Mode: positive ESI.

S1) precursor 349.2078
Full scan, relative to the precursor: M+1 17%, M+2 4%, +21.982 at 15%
56.050, 21 C3H6N+
67.055, 5 C5H7+
70.065, 6 C4H8N+
73.052, 7
74.060, 27 C3H8NO+
84.044, 10 C4H6NO+
84.081, 97 C5H10N+
92.003, 5
96.121, 4
112.076, 10 C6H10NO+
129.102, 19 C6H13N2O+
130.086, 41 C6H12NO2+
147.113, 13 C6H15N2O2+
349.209, 100 C14H29N4O6+ precursor
-> C14H29N4O6+; most likely C14H28N4O6 as [M+H]+. No structure assigned. Estimated probability 0.96. Observed at 18.1 min. Energy setting: 53.
Ranked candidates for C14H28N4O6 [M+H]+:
Thr-Thr-Lys, CC(O)C(N)C(=O)NC(C(=O)NC(CCCCN)C(=O)O)C(C)O, p=47%
Thr-Lys-Thr, CC(O)C(N)C(=O)NC(CCCCN)C(=O)NC(C(=O)O)C(C)O, p=4%
not listed, p=49%

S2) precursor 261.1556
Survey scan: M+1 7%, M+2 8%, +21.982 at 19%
50.072, 4
56.050, 9 C3H6N+
81.034, 4 C5H5O+
84.081, 100 C5H10N+
94.065, 5 C6H8N+
129.103, 26 C6H13N2O+
130.087, 15 C6H12NO2+
209.092, 5
226.120, 6 C10H16N3O3+
261.156, 46 C10H21N4O4+ precursor
-> C10H21N4O4+; most likely C10H20N4O4 as [M+H]+. No structure assigned. Likely class: Carboxylic acids and derivatives. Estimated probability 0.96. Observed at 18.7 min. Energy setting: 53.

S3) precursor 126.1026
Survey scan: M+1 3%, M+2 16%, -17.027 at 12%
56.050, 3 C3H6N+
67.042, 6
68.050, 18 C4H6N+
74.968, 3
80.049, 3
82.066, 4 C5H8N+
92.004, 4
97.076, 4 C5H9N2+
108.044, 3
109.076, 100 C6H9N2+
126.103, 27 C6H12N3+ precursor
-> C6H11N3, seen as [M+H]+. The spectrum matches 1-Methylhistamine, Cn1cnc(CCN)c1 (MSI level 2). Observed at 19.1 min. Energy setting: 53.

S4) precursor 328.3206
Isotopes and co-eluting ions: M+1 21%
53.072, 3
55.055, 3 C4H7+
56.050, 5
57.057, 3
57.070, 11 C4H9+
62.060, 3
67.054, 4 C5H7+
70.065, 9 C4H8N+
71.086, 6 C5H11+
72.081, 94 C4H10N+
90.091, 20 C4H12NO+
95.086, 4 C7H11+
283.264, 20
328.321, 100 C20H42NO2+ precursor
-> Level 3: related to the [M+H]+ ion of a known compound, CCCCCCCCCCCCCCCC(=O)NC(C(=O)O)C(C)C, with -CO (-27.9949 Da). So [M+H]+ of C20H41NO2. The link is tentative. Observed at 28.4 min. Energy setting: 53.

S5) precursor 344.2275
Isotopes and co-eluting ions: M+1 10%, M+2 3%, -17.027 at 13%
89.060, 33 C4H9O2+
92.005, 44
100.040, 21
101.096, 21 C6H13O+
108.134, 25
154.905, 30
327.203, 100 C14H31O8+
-> Ion formula C14H34NO8+; adduct and structure open. Estimated probability 0.96. Observed at 31.7 min. Energy setting: 53.

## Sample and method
Species: Mus musculus
Instrument: Thermo Q Exactive Orbitrap
Sample: material: duodenum intestinal content; dose: 3 µg per mouse; treatment: intracerebroventricular leptin; time: 4 h after injection; sample source: Intestinal content; treatment group: Leptin
Dataset: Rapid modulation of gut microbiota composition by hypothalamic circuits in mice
